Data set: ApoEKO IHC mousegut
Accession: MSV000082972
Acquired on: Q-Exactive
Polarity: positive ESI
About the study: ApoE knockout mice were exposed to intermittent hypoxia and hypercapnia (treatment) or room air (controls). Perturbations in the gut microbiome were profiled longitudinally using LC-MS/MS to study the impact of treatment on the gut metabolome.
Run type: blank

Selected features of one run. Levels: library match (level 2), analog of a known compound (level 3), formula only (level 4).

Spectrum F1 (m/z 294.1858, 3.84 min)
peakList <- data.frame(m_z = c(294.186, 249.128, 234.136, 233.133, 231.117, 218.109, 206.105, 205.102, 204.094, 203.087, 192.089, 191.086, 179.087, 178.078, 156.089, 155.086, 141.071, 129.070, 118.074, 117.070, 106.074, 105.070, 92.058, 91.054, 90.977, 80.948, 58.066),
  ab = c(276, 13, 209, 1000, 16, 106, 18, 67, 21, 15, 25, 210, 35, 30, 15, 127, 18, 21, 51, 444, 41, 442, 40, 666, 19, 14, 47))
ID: Ion formula C20H24NO+; adduct and structure open. Likely class: Dibenzocycloheptenes.
Peak formulas, by exact mass: 58.066 C3H8N+; 91.054 C7H7+; 105.070 C8H9+; 117.070 C9H9+; 155.086 C12H11+; 191.086 C15H11+; 205.102 C16H13+ (loss of C4H11NO); 218.109 C17H14+•; 233.133 C18H17+ (loss of C2H7NO); 294.186 C20H24NO+ (precursor)

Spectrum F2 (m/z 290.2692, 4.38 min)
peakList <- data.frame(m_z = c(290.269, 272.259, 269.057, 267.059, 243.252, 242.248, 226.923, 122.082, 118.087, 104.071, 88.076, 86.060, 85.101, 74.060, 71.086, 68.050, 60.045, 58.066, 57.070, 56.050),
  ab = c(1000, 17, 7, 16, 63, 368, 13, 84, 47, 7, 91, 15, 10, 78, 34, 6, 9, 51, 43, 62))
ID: Ion formula C16H36NO3+; adduct and structure open. Likely class: Organonitrogen compounds.
Peak formulas, by exact mass: 56.050 C3H6N+; 57.070 C4H9+; 58.066 C3H8N+; 71.086 C5H11+; 74.060 C3H8NO+; 86.060 C4H8NO+; 88.076 C4H10NO+; 118.087 C5H12NO2+; 122.082 C4H12NO3+; 242.248 C15H32NO+ (loss of CH4O2); 272.259 C16H34NO2+ (loss of H2O); 290.269 C16H36NO3+ (precursor)

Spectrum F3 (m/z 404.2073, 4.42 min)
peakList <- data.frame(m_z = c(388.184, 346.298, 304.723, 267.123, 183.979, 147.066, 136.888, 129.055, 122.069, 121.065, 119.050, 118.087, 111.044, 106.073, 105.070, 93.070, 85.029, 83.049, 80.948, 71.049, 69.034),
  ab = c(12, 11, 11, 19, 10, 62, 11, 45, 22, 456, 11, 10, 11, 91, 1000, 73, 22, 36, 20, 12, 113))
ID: C22H30NO6+; most likely C22H26O6 as [M+NH4]+. No structure assigned.
Possible structures for C22H26O6 [M+NH4]+ (probability): Cc1ccc(C2OC3COC(c4ccc(C)cc4)OC3C(C(O)CO)O2)cc1 0.47; Cc1ccc(C2OCC(C(O)C(O)C3COC(c4ccc(C)cc4)O3)O2)cc1 0.09; Cc1ccccc1C1OC2COC(c3ccccc3C)OC2C(C(O)CO)O1 0.04; Cc1ccc(C2OCC(C3OC(c4ccc(C)cc4)OC3C(O)CO)O2)cc1 0.03; none of these 0.37
Peak formulas, by exact mass: 69.034 C4H5O+; 93.070 C7H9+; 105.070 C8H9+; 121.065 C8H9O+; 129.055 C6H9O3+; 147.066 C6H11O4+

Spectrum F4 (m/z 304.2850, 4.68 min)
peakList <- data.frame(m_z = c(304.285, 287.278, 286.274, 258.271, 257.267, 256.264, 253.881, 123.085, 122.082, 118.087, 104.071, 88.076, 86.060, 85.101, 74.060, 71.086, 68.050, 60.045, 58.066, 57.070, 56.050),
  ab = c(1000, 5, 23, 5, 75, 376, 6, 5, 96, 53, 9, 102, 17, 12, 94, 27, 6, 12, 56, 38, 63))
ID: Ion formula C17H38NO3+; adduct and structure open. Likely class: Organonitrogen compounds.
Peak formulas, by exact mass: 56.050 C3H6N+; 57.070 C4H9+; 58.066 C3H8N+; 71.086 C5H11+; 74.060 C3H8NO+; 86.060 C4H8NO+; 88.076 C4H10NO+; 118.087 C5H12NO2+; 122.082 C4H12NO3+; 256.264 C16H34NO+ (loss of CH4O2); 286.274 C17H36NO2+ (loss of H2O); 304.285 C17H38NO3+ (precursor)

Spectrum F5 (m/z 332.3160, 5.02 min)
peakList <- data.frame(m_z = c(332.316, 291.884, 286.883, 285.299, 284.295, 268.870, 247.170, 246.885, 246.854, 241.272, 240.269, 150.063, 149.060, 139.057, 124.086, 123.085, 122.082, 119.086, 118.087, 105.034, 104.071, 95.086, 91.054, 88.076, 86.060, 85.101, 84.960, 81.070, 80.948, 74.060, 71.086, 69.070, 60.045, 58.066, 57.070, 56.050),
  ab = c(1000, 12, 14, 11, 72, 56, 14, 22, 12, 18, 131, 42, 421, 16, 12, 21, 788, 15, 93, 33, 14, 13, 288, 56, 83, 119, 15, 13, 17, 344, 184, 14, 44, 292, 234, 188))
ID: Ion formula C19H42NO3+; adduct and structure open. Likely class: Organonitrogen compounds.
Possible structures for C19H42NO3 [M]+ (probability): CCCCCCCCCCCCCCC[N+](O)(CCO)CCO (in silico) 0.15; none of these 0.85
Peak formulas, by exact mass: 56.050 C3H6N+; 57.070 C4H9+; 58.066 C3H8N+; 60.045 C2H6NO+; 71.086 C5H11+; 74.060 C3H8NO+; 85.101 C6H13+; 86.060 C4H8NO+; 88.076 C4H10NO+; 91.054 C7H7+; 118.087 C5H12NO2+; 122.082 C4H12NO3+; 240.269 C16H34N+ (loss of C3H8O3); 284.295 C18H38NO+ (loss of CH4O2); 332.316 C19H42NO3+ (precursor)

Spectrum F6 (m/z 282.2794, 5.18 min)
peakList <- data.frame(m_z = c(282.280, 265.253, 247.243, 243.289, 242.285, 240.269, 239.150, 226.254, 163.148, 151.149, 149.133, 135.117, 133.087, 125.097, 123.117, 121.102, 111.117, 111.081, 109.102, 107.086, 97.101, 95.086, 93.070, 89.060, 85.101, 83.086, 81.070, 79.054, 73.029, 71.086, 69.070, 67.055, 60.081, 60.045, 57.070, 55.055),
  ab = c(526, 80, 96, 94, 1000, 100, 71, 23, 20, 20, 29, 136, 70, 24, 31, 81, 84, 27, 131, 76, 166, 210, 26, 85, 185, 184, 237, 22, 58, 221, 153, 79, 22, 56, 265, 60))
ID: Best ion formula, uncertain: C18H36NO+.
Peak formulas, by exact mass: 55.055 C4H7+; 57.070 C4H9+; 60.045 C2H6NO+; 67.055 C5H7+; 69.070 C5H9+; 71.086 C5H11+; 81.070 C6H9+; 83.086 C6H11+; 85.101 C6H13+; 95.086 C7H11+; 97.101 C7H13+; 107.086 C8H11+; 109.102 C8H13+; 111.117 C8H15+; 121.102 C9H13+; 135.117 C10H15+; 240.269 C16H34N+ (loss of C2H2O); 247.243 C18H31+ (loss of H2O + NH3); 265.253 C18H33O+ (loss of NH3); 282.280 C18H36NO+ (precursor)

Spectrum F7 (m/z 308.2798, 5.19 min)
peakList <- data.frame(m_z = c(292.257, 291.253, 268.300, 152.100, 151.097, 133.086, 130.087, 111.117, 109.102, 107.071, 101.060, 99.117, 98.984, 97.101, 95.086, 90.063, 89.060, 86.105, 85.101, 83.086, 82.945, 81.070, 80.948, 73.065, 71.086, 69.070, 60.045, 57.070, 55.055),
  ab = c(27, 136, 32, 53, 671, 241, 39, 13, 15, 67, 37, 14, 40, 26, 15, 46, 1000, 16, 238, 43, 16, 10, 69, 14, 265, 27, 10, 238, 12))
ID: C16H38NO4+; most likely C16H34O4 as [M+NH4]+. No structure assigned. Likely class: Organooxygen compounds.
Possible structures for C16H34O4 [M+NH4]+ (probability): 2-[2-(2-decoxyethoxy)ethoxy]ethanol, CCCCCCCCCCOCCOCCOCCO 0.49; 2-[2-[2-(8-methylnonoxy)ethoxy]ethoxy]ethanol, CC(C)CCCCCCCOCCOCCOCCO 0.14; 2-[2-[2-(3-methylnonoxy)ethoxy]ethoxy]ethanol, CCCCCCC(C)CCOCCOCCOCCO 0.06; 2-[2-[2-(7-methylnonoxy)ethoxy]ethoxy]ethanol, CCC(C)CCCCCCOCCOCCOCCO 0.04; none of these 0.27
Peak formulas, by exact mass: 57.070 C4H9+; 71.086 C5H11+; 83.086 C6H11+; 85.101 C6H13+; 107.071 C4H11O3+; 151.097 C6H15O4+; 291.253 C16H35O4+ (loss of NH3)

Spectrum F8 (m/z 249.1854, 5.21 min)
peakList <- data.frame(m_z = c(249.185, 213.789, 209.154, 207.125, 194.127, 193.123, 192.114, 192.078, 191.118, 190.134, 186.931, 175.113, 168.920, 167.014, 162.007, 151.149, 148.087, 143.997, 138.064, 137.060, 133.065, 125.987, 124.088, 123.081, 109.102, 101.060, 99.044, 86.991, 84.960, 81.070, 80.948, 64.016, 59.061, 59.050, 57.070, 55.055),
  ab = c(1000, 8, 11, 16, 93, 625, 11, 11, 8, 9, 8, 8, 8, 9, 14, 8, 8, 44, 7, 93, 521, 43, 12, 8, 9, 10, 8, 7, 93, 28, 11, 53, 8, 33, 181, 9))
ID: C16H25O2+; most likely C16H24O2 as [M+H]+. No structure assigned.
Possible structures for C16H24O2 [M+H]+ (probability): 3',5'-Bis(tert-butyl)-4'-hydroxyacetophenone, CC(=O)c1cc(C(C)(C)C)c(O)c(C(C)(C)C)c1 0.41; 1-(3,5-dibutyl-4-hydroxyphenyl)ethanone, CCCCc1cc(C(C)=O)cc(CCCC)c1O 0.03; none of these 0.56
Peak formulas, by exact mass: 57.070 C4H9+; 59.050 C3H7O+; 81.070 C6H9+; 133.065 C9H9O+; 137.060 C8H9O2+; 193.123 C12H17O2+ (loss of C4H8); 249.185 C16H25O2+ (precursor)

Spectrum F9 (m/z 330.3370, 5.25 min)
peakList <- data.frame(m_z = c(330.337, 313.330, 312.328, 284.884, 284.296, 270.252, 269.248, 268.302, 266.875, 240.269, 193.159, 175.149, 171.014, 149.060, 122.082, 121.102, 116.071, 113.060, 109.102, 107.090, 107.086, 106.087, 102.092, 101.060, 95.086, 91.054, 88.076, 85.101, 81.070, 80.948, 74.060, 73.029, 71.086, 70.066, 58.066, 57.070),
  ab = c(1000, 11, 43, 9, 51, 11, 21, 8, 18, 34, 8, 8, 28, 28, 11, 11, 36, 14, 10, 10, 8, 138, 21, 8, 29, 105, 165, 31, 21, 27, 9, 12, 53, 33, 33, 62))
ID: Ion formula C20H44NO2+; adduct and structure open.
Peak formulas, by exact mass: 57.070 C4H9+; 71.086 C5H11+; 73.029 C3H5O2+; 81.070 C6H9+; 85.101 C6H13+; 95.086 C7H11+; 101.060 C5H9O2+; 107.086 C8H11+; 109.102 C8H13+; 121.102 C9H13+; 240.269 C16H34N+ (loss of C4H10O2); 268.302 C18H38N+ (loss of C2H6O2); 284.296 C18H38NO+ (loss of C2H6O); 330.337 C20H44NO2+ (precursor)

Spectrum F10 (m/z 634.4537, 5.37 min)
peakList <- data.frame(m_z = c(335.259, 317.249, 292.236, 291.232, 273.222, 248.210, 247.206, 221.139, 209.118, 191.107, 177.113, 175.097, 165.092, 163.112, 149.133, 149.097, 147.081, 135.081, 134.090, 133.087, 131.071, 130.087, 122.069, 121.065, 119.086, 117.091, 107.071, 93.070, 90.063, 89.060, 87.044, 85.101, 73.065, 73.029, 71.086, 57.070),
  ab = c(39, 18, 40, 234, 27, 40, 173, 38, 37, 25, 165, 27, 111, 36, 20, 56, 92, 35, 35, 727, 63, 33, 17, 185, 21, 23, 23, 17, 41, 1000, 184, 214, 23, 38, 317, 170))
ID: [M+NH4]+, C33H60O10, CCCCCCCCCc1ccc(OCCOCCOCCOCCOCCOCCOCCOCCOCCO)cc1, Nonoxynol-9 [level 2]. (Benzenoids > Phenol ethers).
Peak formulas, by exact mass: 57.070 C4H9+ (piece *CCCC); 71.086 C5H11+ (piece *CCCCC); 85.101 C6H13+ (piece *CCCCCC); 87.044 C4H7O2+; 89.060 C4H9O2+ (piece *CCOCCO); 93.070 C7H9+; 107.071 C4H11O3+ (piece *OCCOCCO); 119.086 C9H11+; 121.065 C8H9O+; 131.071 C6H11O3+; 133.087 C6H13O3+ (piece *CCOCCOCCO); 135.081 C9H11O+; 147.081 C10H11O+; 149.097 C10H13O+; 163.112 C11H15O+; 165.092 C10H13O2+; 175.097 C8H15O4+; 177.113 C8H17O4+ (piece *CCOCCOCCOCCO); 191.107 C12H15O2+; 209.118 C12H17O3+; 221.139 C10H21O5+ (piece *CCOCCOCCOCCOCCO); 247.206 C17H27O+ (piece *CCOc1ccc(CCCCCCCCC)cc1); 273.222 C19H29O+; 291.232 C19H31O2+ (piece *CCOCCOc1ccc(CCCCCCCCC)cc1); 335.259 C21H35O3+ (piece *CCOCCOCCOc1ccc(CCCCCCCCC)cc1)

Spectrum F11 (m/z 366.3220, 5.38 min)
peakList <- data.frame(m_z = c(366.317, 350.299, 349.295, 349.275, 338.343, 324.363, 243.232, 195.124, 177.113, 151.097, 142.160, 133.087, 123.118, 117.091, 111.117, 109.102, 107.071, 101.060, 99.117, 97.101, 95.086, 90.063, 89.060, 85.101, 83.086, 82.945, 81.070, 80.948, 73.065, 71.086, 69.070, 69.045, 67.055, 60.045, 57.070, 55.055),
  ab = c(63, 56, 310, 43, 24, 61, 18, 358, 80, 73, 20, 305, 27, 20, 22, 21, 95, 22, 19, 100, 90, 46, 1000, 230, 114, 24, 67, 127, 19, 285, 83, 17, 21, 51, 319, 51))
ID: C19H44NO5+; most likely C19H40O5 as [M+NH4]+. No structure assigned. Likely class: Organooxygen compounds.
Possible structures for C19H40O5 [M+NH4]+ (probability): 2-[2-[2-(2-undecoxyethoxy)ethoxy]ethoxy]ethanol, CCCCCCCCCCCOCCOCCOCCOCCO 0.50; 2-[2-[2-[2-(9-methyldecoxy)ethoxy]ethoxy]ethoxy]ethanol, CC(C)CCCCCCCCOCCOCCOCCOCCO 0.04; none of these 0.46
Peak formulas, by exact mass: 55.055 C4H7+; 57.070 C4H9+; 69.070 C5H9+; 71.086 C5H11+; 81.070 C6H9+; 83.086 C6H11+; 85.101 C6H13+; 95.086 C7H11+; 97.101 C7H13+; 107.071 C4H11O3+; 151.097 C6H15O4+; 195.124 C8H19O5+; 349.295 C19H41O5+ (loss of NH3)

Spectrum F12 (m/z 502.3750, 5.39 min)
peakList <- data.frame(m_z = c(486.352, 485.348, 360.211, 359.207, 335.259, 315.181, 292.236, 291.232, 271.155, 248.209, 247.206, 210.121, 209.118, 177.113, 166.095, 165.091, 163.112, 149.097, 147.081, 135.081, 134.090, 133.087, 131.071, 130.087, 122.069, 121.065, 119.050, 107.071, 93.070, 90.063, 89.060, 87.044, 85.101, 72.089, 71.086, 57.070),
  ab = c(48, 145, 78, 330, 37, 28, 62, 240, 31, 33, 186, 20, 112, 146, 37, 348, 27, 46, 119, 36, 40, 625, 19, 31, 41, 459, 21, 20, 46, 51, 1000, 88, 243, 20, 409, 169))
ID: Ion formula C27H52NO7+; adduct and structure open. Likely class: Benzene and substituted derivatives.
Peak formulas, by exact mass: 57.070 C4H9+; 71.086 C5H11+; 85.101 C6H13+; 87.044 C4H7O2+; 93.070 C7H9+; 121.065 C8H9O+; 147.081 C10H11O+; 149.097 C10H13O+; 165.091 C10H13O2+; 209.118 C12H17O3+; 247.206 C17H27O+; 359.207 C18H31O7+; 485.348 C27H49O7+ (loss of NH3)

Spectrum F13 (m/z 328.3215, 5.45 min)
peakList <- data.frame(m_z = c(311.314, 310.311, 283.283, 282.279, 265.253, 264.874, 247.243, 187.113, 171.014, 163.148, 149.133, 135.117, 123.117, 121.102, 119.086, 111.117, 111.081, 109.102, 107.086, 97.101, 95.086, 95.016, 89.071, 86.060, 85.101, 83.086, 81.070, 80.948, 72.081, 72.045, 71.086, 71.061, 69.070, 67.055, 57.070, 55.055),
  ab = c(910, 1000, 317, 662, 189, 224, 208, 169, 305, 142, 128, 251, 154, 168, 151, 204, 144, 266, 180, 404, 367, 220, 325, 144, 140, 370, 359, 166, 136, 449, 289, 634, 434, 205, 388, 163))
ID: Ion formula C20H42NO2+; adduct and structure open.
Peak formulas, by exact mass: 55.055 C4H7+; 57.070 C4H9+; 67.055 C5H7+; 69.070 C5H9+; 71.086 C5H11+; 72.045 C3H6NO+; 72.081 C4H10N+; 81.070 C6H9+; 83.086 C6H11+; 85.101 C6H13+; 86.060 C4H8NO+; 95.086 C7H11+; 97.101 C7H13+; 107.086 C8H11+; 109.102 C8H13+; 111.081 C7H11O+; 111.117 C8H15+; 119.086 C9H11+; 121.102 C9H13+; 123.117 C9H15+; 135.117 C10H15+; 149.133 C11H17+; 163.148 C12H19+; 247.243 C18H31+ (loss of C2H11NO2); 265.253 C18H33O+ (loss of C2H9NO); 282.279 C18H36NO+ (loss of C2H6O); 310.311 C20H40NO+ (loss of H2O)

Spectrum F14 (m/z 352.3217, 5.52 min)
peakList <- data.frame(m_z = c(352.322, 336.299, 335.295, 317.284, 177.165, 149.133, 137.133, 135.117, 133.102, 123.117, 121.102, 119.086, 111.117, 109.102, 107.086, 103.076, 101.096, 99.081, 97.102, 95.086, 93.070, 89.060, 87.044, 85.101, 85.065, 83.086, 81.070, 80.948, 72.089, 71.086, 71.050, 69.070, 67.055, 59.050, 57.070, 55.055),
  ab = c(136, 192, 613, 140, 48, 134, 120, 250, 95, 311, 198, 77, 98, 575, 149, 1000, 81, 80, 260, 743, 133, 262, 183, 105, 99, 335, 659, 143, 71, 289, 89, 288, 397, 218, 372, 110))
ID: Ion formula C22H42NO2+; adduct and structure open.
Peak formulas, by exact mass: 55.055 C4H7+; 57.070 C4H9+; 59.050 C3H7O+; 67.055 C5H7+; 69.070 C5H9+; 71.050 C4H7O+; 71.086 C5H11+; 81.070 C6H9+; 83.086 C6H11+; 85.065 C5H9O+; 85.101 C6H13+; 87.044 C4H7O2+; 93.070 C7H9+; 95.086 C7H11+; 97.102 C7H13+; 99.081 C6H11O+; 101.096 C6H13O+; 103.076 C5H11O2+; 107.086 C8H11+; 109.102 C8H13+; 111.117 C8H15+; 119.086 C9H11+; 121.102 C9H13+; 123.117 C9H15+; 133.102 C10H13+; 135.117 C10H15+; 137.133 C10H17+; 149.133 C11H17+; 177.165 C13H21+; 317.284 C22H37O+ (loss of H2O + NH3); 335.295 C22H39O2+ (loss of NH3); 352.322 C22H42NO2+ (precursor)

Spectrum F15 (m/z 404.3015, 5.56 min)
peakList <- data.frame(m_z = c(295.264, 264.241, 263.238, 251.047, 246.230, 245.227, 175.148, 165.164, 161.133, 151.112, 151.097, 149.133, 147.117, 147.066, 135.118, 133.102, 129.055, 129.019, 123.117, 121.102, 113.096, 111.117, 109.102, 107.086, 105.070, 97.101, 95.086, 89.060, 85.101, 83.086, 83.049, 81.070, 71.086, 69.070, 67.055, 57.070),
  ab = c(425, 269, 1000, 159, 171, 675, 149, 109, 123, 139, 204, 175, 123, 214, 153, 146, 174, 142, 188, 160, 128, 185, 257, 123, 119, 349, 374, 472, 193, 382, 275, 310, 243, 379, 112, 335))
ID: C21H42NO6+; most likely C21H38O6 as [M+NH4]+. No structure assigned.
Peak formulas, by exact mass: 57.070 C4H9+; 67.055 C5H7+; 69.070 C5H9+; 71.086 C5H11+; 81.070 C6H9+; 83.049 C5H7O+; 83.086 C6H11+; 85.101 C6H13+; 95.086 C7H11+; 97.101 C7H13+; 105.070 C8H9+; 107.086 C8H11+; 109.102 C8H13+; 111.117 C8H15+; 113.096 C7H13O+; 121.102 C9H13+; 123.117 C9H15+; 129.019 C5H5O4+; 129.055 C6H9O3+; 133.102 C10H13+; 135.118 C10H15+; 147.066 C6H11O4+; 147.117 C11H15+; 149.133 C11H17+; 151.097 C6H15O4+; 151.112 C10H15O+; 161.133 C12H17+; 165.164 C12H21+; 175.148 C13H19+; 245.227 C18H29+; 263.238 C18H31O+; 295.264 C19H35O2+

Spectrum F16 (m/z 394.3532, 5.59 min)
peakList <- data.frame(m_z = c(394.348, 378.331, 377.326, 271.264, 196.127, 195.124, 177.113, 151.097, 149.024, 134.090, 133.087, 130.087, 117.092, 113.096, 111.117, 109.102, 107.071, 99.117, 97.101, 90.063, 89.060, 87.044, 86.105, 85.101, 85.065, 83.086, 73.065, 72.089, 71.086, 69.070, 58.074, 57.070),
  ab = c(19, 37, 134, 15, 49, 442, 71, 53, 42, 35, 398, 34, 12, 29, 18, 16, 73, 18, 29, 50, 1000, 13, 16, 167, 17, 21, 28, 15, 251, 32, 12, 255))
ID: C21H48NO5+; most likely C21H44O5 as [M+NH4]+. No structure assigned. Likely class: Organooxygen compounds.
Possible structures for C21H44O5 [M+NH4]+ (probability): 2-[2-[2-(2-tridecoxyethoxy)ethoxy]ethoxy]ethanol, CCCCCCCCCCCCCOCCOCCOCCOCCO 0.30; 2-[2-[2-[2-(11-methyldodecoxy)ethoxy]ethoxy]ethoxy]ethanol, CC(C)CCCCCCCCCCOCCOCCOCCOCCO 0.05; none of these 0.65
Peak formulas, by exact mass: 57.070 C4H9+; 71.086 C5H11+; 85.101 C6H13+; 107.071 C4H11O3+; 151.097 C6H15O4+; 195.124 C8H19O5+; 377.326 C21H45O5+ (loss of NH3)

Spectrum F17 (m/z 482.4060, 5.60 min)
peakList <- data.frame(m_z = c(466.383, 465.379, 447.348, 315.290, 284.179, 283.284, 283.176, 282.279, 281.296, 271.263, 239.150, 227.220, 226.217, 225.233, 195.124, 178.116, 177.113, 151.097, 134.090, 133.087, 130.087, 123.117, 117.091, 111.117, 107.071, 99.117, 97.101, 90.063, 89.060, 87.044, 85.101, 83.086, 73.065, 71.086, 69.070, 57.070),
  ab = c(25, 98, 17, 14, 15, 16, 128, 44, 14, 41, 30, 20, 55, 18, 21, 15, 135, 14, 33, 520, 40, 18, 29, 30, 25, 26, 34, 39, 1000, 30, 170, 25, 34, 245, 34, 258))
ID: C25H56NO7+; most likely C25H52O7 as [M+NH4]+. No structure assigned. Likely class: Organooxygen compounds.
Possible structures for C25H52O7 [M+NH4]+ (probability): CCCCCCCCCCCCCOCCOCCOCCOCCOCCOCCO 0.30; CC(C)CCCCCCCCCCOCCOCCOCCOCCOCCOCCO 0.11; none of these 0.59
Peak formulas, by exact mass: 57.070 C4H9+; 71.086 C5H11+; 85.101 C6H13+; 226.217 C14H28NO+; 283.176 C12H27O7+; 465.379 C25H53O7+ (loss of NH3)

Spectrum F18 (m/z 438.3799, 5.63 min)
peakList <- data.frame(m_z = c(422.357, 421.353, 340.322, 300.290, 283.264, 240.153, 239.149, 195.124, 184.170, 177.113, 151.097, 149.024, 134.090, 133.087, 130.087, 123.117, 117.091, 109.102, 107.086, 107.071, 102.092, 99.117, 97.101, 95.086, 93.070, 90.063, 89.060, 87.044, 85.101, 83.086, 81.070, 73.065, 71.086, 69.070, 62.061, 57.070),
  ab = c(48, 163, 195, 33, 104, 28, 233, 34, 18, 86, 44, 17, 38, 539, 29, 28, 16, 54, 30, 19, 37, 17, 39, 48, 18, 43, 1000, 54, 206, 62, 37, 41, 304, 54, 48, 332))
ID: C23H52NO6+; most likely C23H48O6 as [M+NH4]+. No structure assigned. Likely class: Organooxygen compounds.
Possible structures for C23H48O6 [M+NH4]+ (probability): 2-[2-[2-[2-(2-tridecoxyethoxy)ethoxy]ethoxy]ethoxy]ethanol, CCCCCCCCCCCCCOCCOCCOCCOCCOCCO 0.30; none of these 0.70
Peak formulas, by exact mass: 57.070 C4H9+; 69.070 C5H9+; 71.086 C5H11+; 73.065 C4H9O+; 83.086 C6H11+; 85.101 C6H13+; 87.044 C4H7O2+; 95.086 C7H11+; 109.102 C8H13+; 151.097 C6H15O4+; 239.149 C10H23O6+; 340.322 C21H42NO2+ (loss of C2H10O4); 421.353 C23H49O6+ (loss of NH3)
